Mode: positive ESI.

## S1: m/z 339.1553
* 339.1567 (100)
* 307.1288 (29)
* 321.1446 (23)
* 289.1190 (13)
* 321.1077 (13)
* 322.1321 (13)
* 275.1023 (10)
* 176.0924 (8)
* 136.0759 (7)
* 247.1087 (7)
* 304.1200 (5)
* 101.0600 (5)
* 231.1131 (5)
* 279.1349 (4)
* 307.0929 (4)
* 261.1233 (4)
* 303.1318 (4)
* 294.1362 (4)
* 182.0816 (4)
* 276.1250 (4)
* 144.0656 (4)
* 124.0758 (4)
The ion is C16H23N2O6+. Observed at 3.4 min.
Fragment ions: 339.1567 C16H23N2O6+ (precursor); 321.1446 C16H21N2O5+ (H2O lost); 307.1288 C15H19N2O5+ (CH4O lost); 289.1190 C15H17N2O4+ (CH6O2 lost); 279.1349 C14H19N2O4+ (C2H4O2 lost); 275.1023 C14H15N2O4+ (C2H8O2 lost); 261.1233 C14H17N2O3+ (C2H6O3 lost); 247.1087 C13H15N2O3+ (C3H8O3 lost); 231.1131 C13H15N2O2+; 182.0816 C9H12NO3+; 176.0924 C7H14NO4+; 144.0656 C6H10NO3+; 136.0759 C8H10NO+; 124.0758 C7H10NO+; 101.0600 C5H9O2+

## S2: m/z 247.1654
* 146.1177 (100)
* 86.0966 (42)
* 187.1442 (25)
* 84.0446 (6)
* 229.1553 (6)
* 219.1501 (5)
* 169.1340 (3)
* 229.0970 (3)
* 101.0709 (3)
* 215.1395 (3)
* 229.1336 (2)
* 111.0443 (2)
The ion is C11H23N2O4+. Likely class: Carboxylic acids and derivatives. Observed at 3.4 min.
Fragment ions: 229.1553 C11H21N2O3+ (H2O lost); 187.1442 C9H19N2O2+ (C2H4O2 lost); 146.1177 C7H16NO2+; 86.0966 C5H12N+; 84.0446 C4H6NO+

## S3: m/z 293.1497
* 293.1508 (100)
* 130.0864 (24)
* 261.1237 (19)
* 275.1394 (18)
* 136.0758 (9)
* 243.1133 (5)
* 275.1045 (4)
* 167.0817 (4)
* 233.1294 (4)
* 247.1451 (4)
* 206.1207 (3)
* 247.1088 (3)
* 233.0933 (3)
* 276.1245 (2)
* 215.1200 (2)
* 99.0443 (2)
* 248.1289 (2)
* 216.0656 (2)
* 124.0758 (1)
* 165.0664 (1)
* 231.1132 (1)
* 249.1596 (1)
Ion formula probably C15H21N2O4+. Observed at 3.4 min.
Fragment ions: 293.1508 C15H21N2O4+ (precursor); 275.1394 C15H19N2O3+ (H2O lost); 261.1237 C14H17N2O3+ (CH4O lost); 249.1596 C14H21N2O2+ (CO2 lost); 248.1289 C14H18NO3+ (CH3NO lost); 247.1451 C14H19N2O2+ (CH2O2 lost); 247.1088 C13H15N2O3+ (C2H6O lost); 243.1133 C14H15N2O2+ (CH6O2 lost); 233.1294 C13H17N2O2+ (C2H4O2 lost); 231.1132 C13H15N2O2+ (C2H6O2 lost); 216.0656 C12H10NO3+ (C3H11NO lost); 167.0817 C8H11N2O2+; 165.0664 C8H9N2O2+; 136.0758 C8H10NO+; 130.0864 C6H12NO2+; 124.0758 C7H10NO+; 99.0443 C5H7O2+

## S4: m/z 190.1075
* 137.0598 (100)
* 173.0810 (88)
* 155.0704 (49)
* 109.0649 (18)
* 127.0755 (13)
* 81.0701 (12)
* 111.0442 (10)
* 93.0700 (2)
The ion is C8H16NO4+. Observed at 3.4 min.
Fragment ions: 173.0810 C8H13O4+ (NH3 lost); 155.0704 C8H11O3+ (H2O + NH3 lost); 137.0598 C8H9O2+ (2 H2O + NH3 lost); 127.0755 C7H11O2+ (CH5NO2 lost); 111.0442 C6H7O2+ (C2H9NO2 lost); 109.0649 C7H9O+ (CH7NO3 lost); 81.0701 C6H9+

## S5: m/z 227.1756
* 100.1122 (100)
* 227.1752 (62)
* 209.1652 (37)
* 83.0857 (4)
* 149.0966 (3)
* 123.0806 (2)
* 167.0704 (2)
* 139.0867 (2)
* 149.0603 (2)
The ion is C12H23N2O2+. Observed at 3.4 min.
Fragment ions: 227.1752 C12H23N2O2+ (precursor); 209.1652 C12H21N2O+ (H2O lost); 100.1122 C6H14N+; 83.0857 C6H11+

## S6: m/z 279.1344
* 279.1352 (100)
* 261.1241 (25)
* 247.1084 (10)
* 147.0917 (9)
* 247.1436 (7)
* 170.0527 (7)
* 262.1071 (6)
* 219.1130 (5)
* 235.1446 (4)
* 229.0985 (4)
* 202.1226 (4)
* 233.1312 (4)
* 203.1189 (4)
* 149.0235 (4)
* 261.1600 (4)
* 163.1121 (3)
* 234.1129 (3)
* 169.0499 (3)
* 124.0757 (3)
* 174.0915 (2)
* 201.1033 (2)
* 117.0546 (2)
Ion formula probably C14H19N2O4+. Observed at 3.4 min.
Fragment ions: 279.1352 C14H19N2O4+ (precursor); 262.1071 C14H16NO4+ (NH3 lost); 261.1241 C14H17N2O3+ (H2O lost); 247.1084 C13H15N2O3+ (CH4O lost); 235.1446 C13H19N2O2+ (CO2 lost); 234.1129 C13H16NO3+ (CH3NO lost); 219.1130 C12H15N2O2+ (C2H4O2 lost); 203.1189 C12H15N2O+ (C2H4O3 lost); 202.1226 C13H16NO+ (CH3NO3 lost); 201.1033 C12H13N2O+ (C2H6O3 lost); 174.0915 C11H12NO+; 169.0499 C8H9O4+; 163.1121 C11H15O+; 149.0235 C8H5O3+; 147.0917 C9H11N2+; 124.0757 C7H10NO+; 117.0546 C5H9O3+

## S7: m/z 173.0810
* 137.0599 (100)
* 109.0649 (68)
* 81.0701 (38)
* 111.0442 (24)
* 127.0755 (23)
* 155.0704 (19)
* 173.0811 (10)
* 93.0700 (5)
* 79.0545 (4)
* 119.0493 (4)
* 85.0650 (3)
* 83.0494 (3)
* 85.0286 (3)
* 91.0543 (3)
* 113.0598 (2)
The ion is C8H13O4+. Observed at 3.4 min.
Fragment ions: 173.0811 C8H13O4+ (precursor); 155.0704 C8H11O3+ (H2O lost); 137.0599 C8H9O2+ (2 H2O lost); 127.0755 C7H11O2+ (CH2O2 lost); 111.0442 C6H7O2+ (C2H6O2 lost); 109.0649 C7H9O+ (CH2O2 + H2O lost); 93.0700 C7H9+ (CH4O4 lost); 81.0701 C6H9+ (C2H4O4 lost)

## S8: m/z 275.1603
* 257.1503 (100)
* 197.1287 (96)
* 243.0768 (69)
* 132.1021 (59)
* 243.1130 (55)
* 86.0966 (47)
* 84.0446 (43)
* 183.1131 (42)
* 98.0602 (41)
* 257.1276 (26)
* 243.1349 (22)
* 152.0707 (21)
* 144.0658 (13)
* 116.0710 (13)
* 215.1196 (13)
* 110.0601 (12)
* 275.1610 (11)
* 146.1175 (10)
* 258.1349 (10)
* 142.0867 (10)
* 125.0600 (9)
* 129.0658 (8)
C12H23N2O5+; most likely C12H22N2O5 as [M+H]+. No structure assigned. Likely class: Carboxylic acids and derivatives. Observed at 3.4 min.
Fragment ions: 275.1610 C12H23N2O5+ (precursor); 257.1503 C12H21N2O4+ (H2O lost); 243.1349 C11H19N2O4+ (CH4O lost); 197.1287 C10H17N2O2+ (C2H6O3 lost); 183.1131 C9H15N2O2+ (C3H8O3 lost); 146.1175 C7H16NO2+; 144.0658 C6H10NO3+; 142.0867 C7H12NO2+; 132.1021 C6H14NO2+; 129.0658 C5H9N2O2+; 125.0600 C7H9O2+; 116.0710 C5H10NO2+; 110.0601 C6H8NO+; 98.0602 C5H8NO+; 86.0966 C5H12N+; 84.0446 C4H6NO+

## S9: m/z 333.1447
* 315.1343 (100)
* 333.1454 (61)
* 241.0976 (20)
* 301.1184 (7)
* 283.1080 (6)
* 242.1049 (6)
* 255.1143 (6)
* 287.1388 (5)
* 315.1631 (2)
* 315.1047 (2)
The ion is C17H21N2O5+. Observed at 3.4 min.
Fragment ions: 333.1454 C17H21N2O5+ (precursor); 315.1343 C17H19N2O4+ (H2O lost); 301.1184 C16H17N2O4+ (CH4O lost); 287.1388 C16H19N2O3+ (CH2O2 lost); 283.1080 C16H15N2O3+ (CH6O2 lost); 241.0976 C14H13N2O2+ (C3H8O3 lost)

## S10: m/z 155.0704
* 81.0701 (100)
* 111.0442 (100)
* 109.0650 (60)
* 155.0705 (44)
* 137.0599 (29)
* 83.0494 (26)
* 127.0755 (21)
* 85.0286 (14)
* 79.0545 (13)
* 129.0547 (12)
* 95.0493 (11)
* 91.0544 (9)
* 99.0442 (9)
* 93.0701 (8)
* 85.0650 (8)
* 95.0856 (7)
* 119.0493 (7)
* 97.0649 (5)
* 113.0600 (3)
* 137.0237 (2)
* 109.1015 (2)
The ion is C8H11O3+. Co-elutes with S4, which gives this ion as a fragment: possibly formed in the source. Observed at 3.4 min.
Fragment ions: 155.0705 C8H11O3+ (precursor); 137.0599 C8H9O2+ (H2O lost); 129.0547 C6H9O3+ (C2H2 lost); 127.0755 C7H11O2+ (CO lost); 119.0493 C8H7O+ (2 H2O lost); 111.0442 C6H7O2+ (C2H4O lost); 109.0650 C7H9O+ (CH2O2 lost); 99.0442 C5H7O2+ (C3H4O lost); 97.0649 C6H9O+ (C2H2O2 lost); 95.0493 C6H7O+ (C2H4O2 lost); 93.0701 C7H9+ (CH2O3 lost); 91.0544 C7H7+ (CH2O2 + H2O lost); 85.0650 C5H9O+ (C3H2O2 lost); 85.0286 C4H5O2+ (C4H6O lost); 83.0494 C5H7O+ (C3H4O2 lost); 81.0701 C6H9+ (C2H2O3 lost); 79.0545 C6H7+ (C2H4O3 lost)

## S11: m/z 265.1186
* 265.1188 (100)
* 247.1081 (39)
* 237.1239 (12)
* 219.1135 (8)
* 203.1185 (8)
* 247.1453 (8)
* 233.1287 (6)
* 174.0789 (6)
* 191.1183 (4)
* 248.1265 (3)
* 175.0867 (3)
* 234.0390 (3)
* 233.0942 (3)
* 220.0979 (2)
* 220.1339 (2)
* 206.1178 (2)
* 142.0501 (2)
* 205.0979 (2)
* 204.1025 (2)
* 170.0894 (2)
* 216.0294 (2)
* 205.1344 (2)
The ion is C13H17N2O4+. Observed at 3.5 min.
Fragment ions: 265.1188 C13H17N2O4+ (precursor); 247.1081 C13H15N2O3+ (H2O lost); 237.1239 C12H17N2O3+ (CO lost); 220.0979 C12H14NO3+ (CH3NO lost); 219.1135 C12H15N2O2+ (CH2O2 lost); 206.1178 C12H16NO2+ (CHNO2 lost); 205.0979 C11H13N2O2+ (C2H4O2 lost); 204.1025 C12H14NO2+ (CH3NO2 lost); 203.1185 C12H15N2O+ (CH2O3 lost); 191.1183 C11H15N2O+ (C2H2O3 lost); 175.0867 C10H11N2O+ (C3H6O3 lost); 174.0789 C10H10N2O+•; 142.0501 C6H8NO3+

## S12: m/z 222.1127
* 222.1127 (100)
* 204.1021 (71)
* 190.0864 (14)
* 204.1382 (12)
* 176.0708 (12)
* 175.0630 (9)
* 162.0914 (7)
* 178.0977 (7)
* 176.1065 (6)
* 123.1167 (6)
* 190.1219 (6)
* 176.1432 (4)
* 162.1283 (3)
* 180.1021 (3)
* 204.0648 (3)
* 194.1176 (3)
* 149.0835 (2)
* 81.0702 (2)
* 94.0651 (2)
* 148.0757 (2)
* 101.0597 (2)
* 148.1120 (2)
The ion is C12H16NO3+. Observed at 3.5 min.
Fragment ions: 222.1127 C12H16NO3+ (precursor); 204.1021 C12H14NO2+ (H2O lost); 190.0864 C11H12NO2+ (CH4O lost); 180.1021 C10H14NO2+ (C2H2O lost); 176.1065 C11H14NO+ (CH2O2 lost); 176.0708 C10H10NO2+ (C2H6O lost); 175.0630 C10H9NO2+•; 162.0914 C10H12NO+ (C2H4O2 lost); 123.1167 C9H15+ (C3HNO3 lost)

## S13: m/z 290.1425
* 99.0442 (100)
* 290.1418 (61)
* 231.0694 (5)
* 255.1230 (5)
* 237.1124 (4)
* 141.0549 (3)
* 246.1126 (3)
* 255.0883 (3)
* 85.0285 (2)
The ion is C13H24NO4S+. Observed at 3.5 min.
Fragment ions: 290.1418 C13H24NO4S+ (precursor); 231.0694 C10H15O4S+ (C3H9N lost); 99.0442 C5H7O2+

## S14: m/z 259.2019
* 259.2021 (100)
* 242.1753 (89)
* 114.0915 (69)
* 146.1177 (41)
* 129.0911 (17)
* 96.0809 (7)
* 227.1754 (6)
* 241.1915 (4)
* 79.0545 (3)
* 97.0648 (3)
C13H27N2O3+; most likely C13H26N2O3 as [M+H]+. No structure assigned. Likely class: Fatty Acyls. Observed at 3.5 min.
Possible structures for C13H26N2O3 [M+H]+ (probability): methyl 6-(6-aminohexanoylamino)hexanoate, COC(=O)CCCCCNC(=O)CCCCCN (in silico), p=0.21; other, p=0.79
Fragment ions: 259.2021 C13H27N2O3+ (precursor); 242.1753 C13H24NO3+ (NH3 lost); 241.1915 C13H25N2O2+ (H2O lost); 227.1754 C12H23N2O2+ (CH4O lost); 146.1177 C7H16NO2+; 129.0911 C7H13O2+; 114.0915 C6H12NO+; 96.0809 C6H10N+

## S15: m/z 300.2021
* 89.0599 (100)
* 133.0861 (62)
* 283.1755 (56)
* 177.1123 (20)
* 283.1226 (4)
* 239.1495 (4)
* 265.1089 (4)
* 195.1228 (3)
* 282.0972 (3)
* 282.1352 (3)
C12H26O7, seen as [M+NH4]+; assigned to Hexaethylene glycol, OCCOCCOCCOCCOCCOCCO. Likely class: Organooxygen compounds. Observed at 3.5 min.
Possible structures for C12H26O7 [M+NH4]+ (probability): Hexaethylene glycol, OCCOCCOCCOCCOCCOCCO, p=0.95; other, p=0.05
Fragment ions: 283.1755 C12H27O7+ (NH3 lost); 239.1495 C10H23O6+ (C2H7NO lost); 133.0861 C6H13O3+; 89.0599 C4H9O2+

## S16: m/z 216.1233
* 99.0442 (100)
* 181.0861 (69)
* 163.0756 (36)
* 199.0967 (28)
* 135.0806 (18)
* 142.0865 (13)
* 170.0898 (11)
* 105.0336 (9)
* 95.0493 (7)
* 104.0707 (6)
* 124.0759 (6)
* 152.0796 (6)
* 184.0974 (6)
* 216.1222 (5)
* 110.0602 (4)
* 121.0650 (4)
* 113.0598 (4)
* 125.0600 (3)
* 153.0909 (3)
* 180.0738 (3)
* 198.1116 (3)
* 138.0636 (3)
The ion is C10H18NO4+. Observed at 3.5 min.
Fragment ions: 216.1222 C10H18NO4+ (precursor); 199.0967 C10H15O4+ (NH3 lost); 184.0974 C9H14NO3+ (CH4O lost); 181.0861 C10H13O3+ (H2O + NH3 lost); 163.0756 C10H11O2+ (2 H2O + NH3 lost); 135.0806 C9H11O+ (CH7NO3 lost); 121.0650 C8H9O+ (C2H9NO3 lost); 113.0598 C6H9O2+; 105.0336 C7H5O+; 99.0442 C5H7O2+; 95.0493 C6H7O+

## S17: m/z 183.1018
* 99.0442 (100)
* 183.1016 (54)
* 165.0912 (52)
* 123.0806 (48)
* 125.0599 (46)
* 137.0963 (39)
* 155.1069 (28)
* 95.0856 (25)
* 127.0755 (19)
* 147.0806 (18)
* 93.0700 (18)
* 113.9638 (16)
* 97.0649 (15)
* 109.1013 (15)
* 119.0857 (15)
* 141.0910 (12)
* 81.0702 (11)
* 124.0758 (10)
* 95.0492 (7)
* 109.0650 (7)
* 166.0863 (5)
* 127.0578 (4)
The ion is C10H15O3+. Observed at 3.5 min.
Fragment ions: 183.1016 C10H15O3+ (precursor); 165.0912 C10H13O2+ (H2O lost); 155.1069 C9H15O2+ (CO lost); 147.0806 C10H11O+ (2 H2O lost); 141.0910 C8H13O2+ (C2H2O lost); 137.0963 C9H13O+ (CH2O2 lost); 127.0755 C7H11O2+ (C3H4O lost); 125.0599 C7H9O2+ (C3H6O lost); 123.0806 C8H11O+ (C2H4O2 lost); 119.0857 C9H11+ (CH2O2 + H2O lost); 109.1013 C8H13+ (C2H2O3 lost); 109.0650 C7H9O+ (C3H6O2 lost); 99.0442 C5H7O2+ (C5H8O lost); 97.0649 C6H9O+ (C4H6O2 lost); 95.0856 C7H11+ (C3H4O3 lost); 95.0492 C6H7O+ (C4H8O2 lost); 93.0700 C7H9+ (C3H6O3 lost); 81.0702 C6H9+

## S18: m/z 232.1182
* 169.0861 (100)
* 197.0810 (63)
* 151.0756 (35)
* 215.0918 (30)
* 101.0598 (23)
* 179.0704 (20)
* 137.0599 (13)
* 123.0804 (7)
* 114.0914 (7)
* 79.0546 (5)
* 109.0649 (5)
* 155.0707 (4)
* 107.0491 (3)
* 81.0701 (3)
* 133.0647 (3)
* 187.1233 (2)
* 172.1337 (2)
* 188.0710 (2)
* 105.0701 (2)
The ion is C10H18NO5+. Observed at 3.5 min.
Fragment ions: 215.0918 C10H15O5+ (NH3 lost); 197.0810 C10H13O4+ (H2O + NH3 lost); 179.0704 C10H11O3+ (2 H2O + NH3 lost); 169.0861 C9H13O3+ (CH5NO2 lost); 155.0707 C8H11O3+ (C2H7NO2 lost); 151.0756 C9H11O2+ (CH7NO3 lost); 137.0599 C8H9O2+ (C2H9NO3 lost); 123.0804 C8H11O+; 109.0649 C7H9O+; 101.0598 C5H9O2+; 79.0546 C6H7+

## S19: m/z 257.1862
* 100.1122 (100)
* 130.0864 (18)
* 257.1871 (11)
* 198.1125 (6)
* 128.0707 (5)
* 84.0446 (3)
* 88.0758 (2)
C13H25N2O3+; most likely C13H24N2O3 as [M+H]+. No structure assigned. Likely class: Carboxylic acids and derivatives. Observed at 3.6 min.
Possible structures for C13H24N2O3 [M+H]+ (probability): CCC(C)C(NC)C(=O)N1CCCC1C(=O)OC (in silico), p=0.12; other, p=0.88
Fragment ions: 257.1871 C13H25N2O3+ (precursor); 198.1125 C10H16NO3+ (C3H9N lost); 130.0864 C6H12NO2+; 128.0707 C6H10NO2+; 100.1122 C6H14N+

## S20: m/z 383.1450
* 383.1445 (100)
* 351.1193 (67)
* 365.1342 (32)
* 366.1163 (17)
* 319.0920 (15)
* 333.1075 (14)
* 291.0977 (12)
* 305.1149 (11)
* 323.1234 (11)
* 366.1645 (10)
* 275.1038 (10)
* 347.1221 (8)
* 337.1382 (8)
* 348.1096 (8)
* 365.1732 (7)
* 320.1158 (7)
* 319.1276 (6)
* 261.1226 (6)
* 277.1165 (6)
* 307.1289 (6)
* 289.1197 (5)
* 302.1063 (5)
C17H23N2O8+; most likely C17H22N2O8 as [M+H]+. No structure assigned. Observed at 3.6 min.
Fragment ions: 383.1445 C17H23N2O8+ (precursor); 365.1342 C17H21N2O7+ (H2O lost); 351.1193 C16H19N2O7+ (CH4O lost); 333.1075 C16H17N2O6+ (CH6O2 lost); 323.1234 C15H19N2O6+ (C2H4O2 lost); 319.0920 C15H15N2O6+ (C2H8O2 lost); 307.1289 C15H19N2O5+ (C2H4O3 lost); 291.0977 C14H15N2O5+ (C3H8O3 lost); 275.1038 C14H15N2O4+

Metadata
MS platform: Q Exactive
Preparation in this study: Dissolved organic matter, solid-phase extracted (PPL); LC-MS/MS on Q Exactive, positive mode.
Study design: Dissolved organic matter samples were analysed by LC-MS/MS as part of an inter-laboratory comparison. Sample types appear to be A, M and mixtures of A with M at different proportions, with triplicate runs.
Method: Q Exactive, positive mode, MS2
Material: dissolved organic matter
Data set: DOM Interlab-LCMS Lab1
